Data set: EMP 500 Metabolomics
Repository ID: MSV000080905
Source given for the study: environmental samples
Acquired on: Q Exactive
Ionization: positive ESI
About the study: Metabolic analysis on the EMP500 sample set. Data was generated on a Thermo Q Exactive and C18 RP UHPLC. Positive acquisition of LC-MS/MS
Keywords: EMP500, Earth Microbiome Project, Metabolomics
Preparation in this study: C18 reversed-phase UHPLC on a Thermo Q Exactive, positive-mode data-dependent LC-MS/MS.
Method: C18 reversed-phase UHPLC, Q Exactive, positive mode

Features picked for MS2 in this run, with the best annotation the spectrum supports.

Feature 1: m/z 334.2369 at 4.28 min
95.0855 18.1 = C7H11+
107.0855 25.8 = C8H11+
123.1168 16.8 = C9H15+
147.1168 18.5 = C11H15+
169.1011 22.5 = C13H13+
197.1324 29.5
225.1638 94.3 = C17H21+
243.1374 21.8
253.1947 97.7 = C19H25+ (loss of CH7NO3)
271.1694 36.1 = C18H23O2+ (loss of C2H9NO)
271.2053 100.0 = C19H27O+ (loss of CH5NO2)
287.1997 34.1 = C19H27O2+ (loss of CH5NO)
288.2036 19.0
299.1998 96.9 = C20H27O2+ (loss of H2O + NH3)
Call: Composition C20H32NO3+; not identified further. Estimated probability 1.00.

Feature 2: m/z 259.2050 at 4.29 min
57.0704 31.1 = C4H9+
105.0698 24.6 = C8H9+
117.0698 19.6 = C9H9+
119.0853 8.8 = C9H11+
131.0856 28.6 = C10H11+
133.1013 8.7 = C10H13+
145.1012 9.5 = C11H13+
157.1013 9.8 = C12H13+
159.1164 9.9 = C12H15+
171.1167 10.0 = C13H15+ (loss of C5H12O)
185.1327 10.1 = C14H17+ (loss of C4H10O)
215.1795 20.1 = C16H23+ (loss of C2H4O)
241.1948 52.7 = C18H25+ (loss of H2O)
259.2055 100.0 = precursor
Call: Composition C18H27O+; not identified further. Estimated probability 1.00.

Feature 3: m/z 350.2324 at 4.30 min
81.0700 18.0 = C6H9+
95.0855 35.8 = C7H11+
105.0699 23.2 = C8H9+
107.0855 25.5 = C8H11+
109.1012 30.0 = C8H13+
119.0854 18.9 = C9H11+
121.1010 19.2 = C9H13+
133.1011 23.9 = C10H13+
147.1168 20.4 = C11H15+
159.1168 28.3 = C12H15+
185.1323 23.7 = C14H17+
241.1949 100.0 = C18H25+
269.1897 23.1 = C19H25O+ (loss of CH7NO3)
287.1998 68.7 = C19H27O2+ (loss of CH5NO2)
Call: Likely formula C20H28O4 ([M+NH4]+, ion C20H32NO4+). Estimated probability 0.99.
Chance of each structure for C20H28O4 [M+NH4]+: Gibberellin A12, C=C1CC23CC1CCC2C1(C)CCCC(C)(C(=O)O)C1C3C(=O)O 13%; not listed 87%

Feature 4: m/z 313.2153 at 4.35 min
73.0286 5.5 = C3H5O2+
89.0596 4.5
95.0855 4.4 = C7H11+
119.0856 4.3 = C9H11+
121.1011 6.5 = C9H13+
145.1012 73.1 = C11H13+
146.1047 3.6
147.1168 7.0 = C11H15+
159.1167 3.6 = C12H15+
171.1168 7.4 = C13H15+
211.1480 3.7 = C16H19+
238.1710 3.7
253.1947 12.4 = C19H25+ (loss of C2H4O2)
313.2152 100.0 = precursor
Call: Composition C21H29O2+; not identified further. Estimated probability 0.99.

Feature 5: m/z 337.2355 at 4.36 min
71.0858 9.3
81.0700 5.8 = C6H9+
93.0697 6.7 = C7H9+
97.1014 6.1 = C7H13+
99.0804 7.7 = C6H11O+
107.0855 6.7 = C8H11+
109.1011 6.4 = C8H13+
185.1326 7.3
255.2099 7.7
273.2196 6.5
301.2154 15.9 = C20H29O2+ (loss of 2 H2O)
302.2193 6.6
319.2263 31.8 = C20H31O3+ (loss of H2O)
337.2346 100.0 = precursor
Call: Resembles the [M+H-2H2O]+ spectrum of FA 18:2;O3 (m/z 293.2111); the precursor differs by +C2H4O. That gives C20H33O4+. The link is tentative.

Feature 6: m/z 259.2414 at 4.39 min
81.0699 20.2 = C6H9+
95.0854 45.2 = C7H11+
107.0854 21.6 = C8H11+
109.1011 61.3 = C8H13+
121.1010 56.8 = C9H13+
123.1166 20.3 = C9H15+
135.1166 30.8 = C10H15+
149.1324 39.5 = C11H17+
163.1480 66.2 = C12H19+ (loss of C7H12)
175.1481 20.7 = C13H19+ (loss of C6H12)
177.1637 14.5 = C13H21+ (loss of C6H10)
189.1635 23.3 = C14H21+ (loss of C5H10)
203.1791 19.9 = C15H23+ (loss of C4H8)
259.2415 100.0 = precursor
Call: Composition C19H31+; not identified further. Estimated probability 1.00.

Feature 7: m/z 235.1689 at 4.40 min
57.0703 15.9 = C4H9+
69.0703 0.9 = C5H9+
81.0333 0.6
87.0441 0.6
89.0596 0.5
95.0855 0.7
103.0386 0.8
109.0282 2.1 = C6H5O2+
123.0438 0.9 = C7H7O2+
135.1169 0.6
179.1064 21.6 = C11H15O2+ (loss of C4H8)
180.1092 0.8
217.1584 0.7
235.1689 100.0 = precursor
Call: Composition C15H23O2+; not identified further. Estimated probability 1.00.

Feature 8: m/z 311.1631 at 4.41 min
67.0545 10.2 = C5H7+
73.0286 80.5 = C3H5O2+
81.0700 12.4 = C6H9+
89.0597 87.5
95.0854 9.9 = C7H11+
97.1010 10.2 = C7H13+
125.0959 14.0 = C8H13O+
133.0858 43.8
222.1040 12.3 = C16H14O+•
223.1117 43.2 = C16H15O+ (loss of C4H8O2)
265.1584 87.5 = C19H21O+ (loss of CH2O2)
267.1732 21.1 = C19H23O+ (loss of CO2)
283.1689 100.0 = C19H23O2+ (loss of CO)
311.1631 35.8 = precursor
Call: Composition C20H23O3+; not identified further. Estimated probability 0.96.

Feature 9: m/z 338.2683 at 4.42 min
69.0701 14.8 = C5H9+
79.0544 11.6 = C6H7+
81.0700 15.4 = C6H9+
95.0858 10.9 = C7H11+
105.0698 19.7 = C8H9+
107.0857 15.4 = C8H11+
123.0803 42.4 = C8H11O+
133.1008 13.0 = C10H13+
151.0754 26.0 = C9H11O2+
151.1114 26.9 = C10H15O+
257.1885 12.0
275.2000 100.0 = C18H27O2+ (loss of C2H9NO)
276.2046 10.7
293.2100 29.4 = C18H29O3+ (loss of C2H7N)
Call: Composition C20H36NO3+; not identified further. Estimated probability 0.99.

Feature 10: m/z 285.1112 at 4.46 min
103.0541 4.9 = C8H7+
131.0490 44.3 = C9H7O+
132.0523 2.2
173.0595 2.4 = C11H9O2+
179.0701 2.5 = C10H11O3+
181.0493 55.1 = C9H9O4+
182.0526 2.7
285.1113 100.0 = precursor
Call: Level 3: related to the [M+H]+ ion of Pinocembrin, O=C1CC(c2ccccc2)Oc2cc(O)cc(O)c21, with +C2H4 (+28.0313 Da). Formula C17H16O4, [M+H]+.

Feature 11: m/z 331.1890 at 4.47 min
107.0852 12.4 = C8H11+
109.1010 8.9 = C8H13+
135.0806 8.3 = C9H11O+
149.0596 100.0 = C9H9O2+
161.0600 18.9 = C10H9O2+
163.0754 37.9 = C10H11O2+
211.1482 10.3 = C16H19+
229.1575 12.2
257.1903 9.2 = C18H25O+ (loss of C2H2O3)
275.1637 94.0 = C17H23O3+ (loss of C3H4O)
285.1851 25.4 = C19H25O2+ (loss of CH2O2)
289.1429 28.4 = C17H21O4+ (loss of C3H6)
303.1946 47.3 = C19H27O3+ (loss of CO)
331.1902 97.2 = precursor
Call: Composition C20H27O4+; not identified further. Estimated probability 0.99.

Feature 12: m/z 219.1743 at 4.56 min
57.0703 18.4 = C4H9+
87.0441 10.8
119.0857 1.0 = C9H11+
135.0803 1.2 = C9H11O+ (loss of C6H12)
135.1169 0.8 = C10H15+ (loss of C5H8O)
161.1325 1.2 = C12H17+ (loss of C3H6O)
163.1118 6.0 = C11H15O+ (loss of C4H8)
177.1276 0.9 = C12H17O+ (loss of C3H6)
203.1431 3.7 = C14H19O+ (loss of CH4)
219.1745 100.0 = precursor
Call: Likely formula C15H22O ([M+H]+, ion C15H23O+). Estimated probability 0.94.
Chance of each structure: 3,5-Di-tert-butylbenzaldehyde, CC(C)(C)c1cc(C=O)cc(C(C)(C)C)c1 as [M+H]+ 35%; 3,5-Di-tert-butyl-4-hydroxybenzyl alcohol, CC(C)(C)c1cc(CO)cc(C(C)(C)C)c1O as [M+H-H2O]+ 8%; not listed 57%

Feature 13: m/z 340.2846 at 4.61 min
67.0545 9.3 = C5H7+
81.0699 14.8 = C6H9+
87.0440 8.0 = C4H7O2+
93.0700 13.2 = C7H9+
95.0855 9.2 = C7H11+
107.0856 13.0 = C8H11+
121.1010 8.1 = C9H13+
147.1170 7.9 = C11H15+
151.1118 12.3 = C10H15O+
161.1323 10.2 = C12H17+
277.2155 100.0 = C18H29O2+ (loss of C2H9NO)
278.2193 11.5
295.2260 9.5 = C18H31O3+ (loss of C2H7N)
299.1999 16.3
Call: Likely formula C20H34O3 ([M+NH4]+, ion C20H38NO3+). Estimated probability 0.91.

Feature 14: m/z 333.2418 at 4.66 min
109.1012 53.8 = C8H13+
123.1168 48.5 = C9H15+
133.1011 48.3 = C10H13+
147.1167 27.3 = C11H15+
149.0598 12.4
173.1325 39.9 = C13H17+
193.1222 20.9 = C12H17O2+
199.1481 19.2 = C15H19+
217.1223 16.1
255.2104 45.4 = C19H27+ (loss of C2H6O3)
277.1793 42.6
301.2155 100.0 = C20H29O2+ (loss of CH4O)
302.2195 12.1
333.2418 79.0 = precursor
Call: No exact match. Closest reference: a known compound, CC(C)CC(=O)OCC1(O)CC23CCC4C(C)(C(=O)O)CCCC4(C)C2CCC1C3 ([M+H-H2O]+ 403.2843), shifted by -70.0419 (-C4H6O). Ion formula C21H33O3+. The link is tentative.

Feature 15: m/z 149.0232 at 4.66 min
65.0390 3.3 = C5H5+ (loss of C3O3)
86.0600 1.6
87.0440 10.9
93.0334 2.6 = C6H5O+ (loss of C2O2)
93.0697 2.5
95.0491 2.2
104.0704 2.3
105.0335 52.9 = C7H5O+ (loss of CO2)
106.0368 1.9
111.0441 1.6
121.0284 20.7 = C7H5O2+ (loss of CO)
126.9720 1.9
132.0655 1.6
149.0233 100.0 = precursor
Call: Composition C8H5O3+; not identified further. Estimated probability 0.99.

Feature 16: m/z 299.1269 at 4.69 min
87.0440 4.5
89.0597 3.2
103.0542 3.3 = C8H7+
131.0491 28.4 = C9H7O+
133.0856 1.5
145.1010 3.2 = C11H13+
171.1162 1.3 = C13H15+
193.0866 1.3 = C11H13O3+
195.0650 55.5 = C10H11O4+
196.0686 2.6
197.1320 1.3 = C15H17+
253.1946 3.1
283.1748 1.3
299.1270 100.0 = precursor
Call: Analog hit: 5-hydroxy-7-methoxy-2-phenyl-2,3-dihydrochromen-4-one | COc1cc(O)c2c(c1)OC(c1ccccc1)CC2=O | [M+H]+ | delta +28.0313 | +C2H4. Ion C18H19O4+, neutral C18H18O4. The link is tentative.

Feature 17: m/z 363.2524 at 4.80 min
57.0703 47.7 = C4H9+
93.0696 10.7 = C7H9+
95.0854 19.0 = C7H11+
107.0854 9.8 = C8H11+
109.1011 32.8 = C8H13+
121.1010 46.2 = C9H13+
123.1171 18.4 = C9H15+
135.1170 28.0 = C10H15+
149.0232 53.5 = C8H5O3+
203.1792 31.4 = C15H23+
257.2264 30.6 = C19H29+
285.2206 62.9 = C20H29O+ (loss of C2H6O3)
303.2314 28.9 = C20H31O2+ (loss of C2H4O2)
363.2507 100.0 = precursor
Call: Composition C22H35O4+; not identified further. Estimated probability 1.00.

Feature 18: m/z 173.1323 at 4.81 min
69.0338 5.3
72.0446 4.1
81.0333 4.8
90.9033 22.6
114.0549 3.5
115.0390 2.4
130.0607 9.2
131.0856 100.0 = C10H11+ (loss of C3H6)
131.9297 23.2
132.0883 4.5
146.0810 3.9
149.9403 52.3
150.0142 4.8
173.1324 95.0 = precursor
Call: Composition C13H17+; not identified further. Estimated probability 0.91.

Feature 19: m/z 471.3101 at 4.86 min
71.0858 10.2 = C5H11+
73.0286 15.9 = C3H5O2+
89.0597 14.4
133.0856 9.3
147.1168 13.2 = C11H15+
149.1324 9.5 = C11H17+
159.1167 9.2 = C12H15+
193.1219 10.8 = C12H17O2+
231.1375 12.8 = C15H19O2+
245.1532 60.4 = C16H21O2+
257.1533 38.7 = C17H21O2+
281.2254 35.1 = C21H29+
327.2313 100.0 = C22H31O2+
407.2920 9.9
Call: Best ion formula, uncertain: C29H43O5+. Estimated probability 0.82.

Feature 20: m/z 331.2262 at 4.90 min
97.1011 2.0
109.1010 1.7
121.1010 1.7
149.0597 1.8
149.0960 13.6 = C10H13O+
161.0960 2.7 = C11H13O+
163.1117 1.7
175.1116 18.3 = C12H15O+
189.1272 6.3 = C13H17O+
201.1271 3.5 = C14H17O+
253.1946 2.7 = C19H25+ (loss of C2H6O3)
271.2051 57.6 = C19H27O+ (loss of C2H4O2)
272.2083 4.9
331.2262 100.0 = precursor
Call: Likely formula C21H30O3 ([M+H]+, ion C21H31O3+). Estimated probability 0.96.
Chance of each structure for C21H30O3 [M+H]+: COC(=O)C1(C)CCCC2(C)C3CC4C(=O)CC3(C=C4C)CCC12 8%; COC(=O)C1(C)CCCC2(C)C1CCC1=CC(=O)C3(C)CCC12C3 8%; C=CC1(C)CCC2=C(CCC3C(C)(C(=O)OC)CCCC23C)C1=O 7%; not listed 77%

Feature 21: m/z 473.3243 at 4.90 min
81.0701 12.8 = C6H9+
87.0439 33.3 = C4H7O2+
89.0599 12.1
95.0854 11.1 = C7H11+
107.0854 11.0 = C8H11+
119.0854 8.4 = C9H11+
133.1016 8.7 = C10H13+
149.1328 8.6 = C11H17+
161.1326 28.2 = C12H17+
163.1133 7.3
173.1329 8.5 = C13H17+
267.2097 46.8 = C20H27+
285.2208 100.0 = C20H29O+
455.3156 33.7 = C29H43O4+ (loss of H2O)
Call: Best ion formula, uncertain: C29H45O5+. Estimated probability 0.86.

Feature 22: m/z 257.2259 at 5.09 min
81.0699 24.0 = C6H9+
89.0596 16.2
97.1011 27.6 = C7H13+
105.0698 22.8 = C8H9+
109.1011 43.5 = C8H13+
111.1168 19.7 = C8H15+
123.1167 40.6 = C9H15+
133.1010 57.9 = C10H13+
147.1166 27.4 = C11H15+
149.1326 16.6 = C11H17+
161.1324 47.7 = C12H17+ (loss of C7H12)
175.1480 54.0 = C13H19+ (loss of C6H10)
187.1480 20.5 = C14H19+ (loss of C5H10)
257.2259 100.0 = precursor
Call: Composition C19H29+; not identified further. Estimated probability 1.00.

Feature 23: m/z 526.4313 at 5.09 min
57.0703 10.7 = C4H9+
71.0858 8.6 = C5H11+
73.0286 6.7 = C3H5O2+
80.9480 2.4
81.0697 2.6
85.1012 7.3 = C6H13+
87.0439 2.3
89.0597 100.0
107.0701 2.8
133.0858 65.5
177.1123 15.3
283.1736 4.7
327.2004 29.0 = C14H31O8+
328.2035 2.4
Call: Likely formula C27H56O8 ([M+NH4]+, ion C27H60NO8+). Likely class: Organooxygen compounds. Estimated probability 0.97.
Chance of each structure for C27H56O8 [M+NH4]+: CCCCCCCCCCCCCOCCOCCOCCOCCOCCOCCOCCO 19%; CCCCCCCCCCCC(C)OCCOCCOCCOCCOCCOCCOCCO (in silico) 10%; not listed 71%

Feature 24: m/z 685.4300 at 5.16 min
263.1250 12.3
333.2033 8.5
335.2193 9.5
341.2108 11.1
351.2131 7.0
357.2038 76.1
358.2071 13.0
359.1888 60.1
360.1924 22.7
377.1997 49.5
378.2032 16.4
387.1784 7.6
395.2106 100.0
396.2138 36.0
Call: Not annotated.

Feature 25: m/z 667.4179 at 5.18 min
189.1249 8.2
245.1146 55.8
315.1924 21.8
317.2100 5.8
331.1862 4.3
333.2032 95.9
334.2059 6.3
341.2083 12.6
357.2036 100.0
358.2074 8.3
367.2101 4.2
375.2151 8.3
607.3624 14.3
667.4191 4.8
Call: No confident match or formula.

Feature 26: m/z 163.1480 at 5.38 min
69.0337 4.3
69.0701 12.8 = C5H9+ (loss of C7H10)
79.0544 3.9 = C6H7+ (loss of C6H12)
81.0699 12.6 = C6H9+ (loss of C6H10)
83.0855 3.0 = C6H11+ (loss of C6H8)
87.0440 2.6
93.0698 16.6 = C7H9+ (loss of C5H10)
95.0854 12.2 = C7H11+ (loss of C5H8)
105.0334 24.4
107.0854 53.7 = C8H11+ (loss of C4H8)
121.1010 18.5 = C9H13+ (loss of C3H6)
135.1166 10.6 = C10H15+ (loss of C2H4)
147.0916 2.7
163.1480 100.0 = precursor
Call: Composition C12H19+; not identified further. Estimated probability 0.99.

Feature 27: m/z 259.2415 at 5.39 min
81.0699 20.2 = C6H9+
95.0854 41.7 = C7H11+
97.1011 15.4 = C7H13+
107.0854 23.5 = C8H11+
109.1011 73.3 = C8H13+
121.1011 53.1 = C9H13+
123.1167 23.1 = C9H15+
135.1167 35.1 = C10H15+
149.1324 40.1 = C11H17+
163.1480 68.3 = C12H19+ (loss of C7H12)
175.1480 20.4 = C13H19+ (loss of C6H12)
189.1637 22.7 = C14H21+ (loss of C5H10)
203.1794 17.5 = C15H23+ (loss of C4H8)
259.2416 100.0 = precursor
Call: Composition C19H31+; not identified further. Estimated probability 1.00.

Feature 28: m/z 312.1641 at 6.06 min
73.0286 100.0 = C3H5O2+
87.0440 3.4
89.0597 53.3 = C4H9O2+
117.0544 2.3
133.0859 36.2 = C6H13O3+
177.1124 3.8
195.1227 2.3
239.1486 44.5 = C10H23O6+ (loss of C2H3NO2)
267.1432 6.5 = C11H23O7+ (loss of CH3NO)
Call: Likely formula C12H22O8 ([M+NH4]+, ion C12H26NO8+). Estimated probability 0.74.
Chance of each structure for C12H22O8 [M+NH4]+: O=COCCOCCOCCOCCOCCOC=O (in silico) 18%; not listed 82%

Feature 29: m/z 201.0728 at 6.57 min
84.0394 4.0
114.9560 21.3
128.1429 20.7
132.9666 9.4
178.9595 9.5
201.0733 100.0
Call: Not annotated.

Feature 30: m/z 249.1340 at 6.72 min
81.0698 4.9 = C6H9+
124.0869 75.6 = C6H10N3+
125.0709 13.4 = C6H9N2O+
125.0901 3.5
148.0867 7.5 = C8H10N3+
150.0660 4.9 = C7H8N3O+ (loss of C5H9NO)
162.0427 100.0 = C8H6N2O2+•
165.1137 2.4
166.0974 4.9 = C8H12N3O+ (loss of C4H5NO)
190.0977 17.7 = C10H12N3O+ (loss of C2H5NO)
206.1287 3.4
207.1239 23.1 = C10H15N4O+ (loss of C2H2O)
208.1082 3.7
249.1351 19.1 = precursor
Call: Composition C12H17N4O2+; not identified further. This ion alone may not settle the call. Estimated probability 0.97.

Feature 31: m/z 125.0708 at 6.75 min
56.0498 0.7
83.0604 3.4 = C4H7N2+ (loss of C2H2O)
84.0444 30.2 = C4H6NO+ (loss of C2H3N)
84.0554 4.8
85.0396 1.2 = C3H5N2O+ (loss of C3H4)
85.0473 0.7
97.0760 1.0
107.0602 5.2 = C6H7N2+ (loss of H2O)
125.0708 100.0 = precursor
Call: Composition C6H9N2O+; not identified further. Estimated probability 1.00.
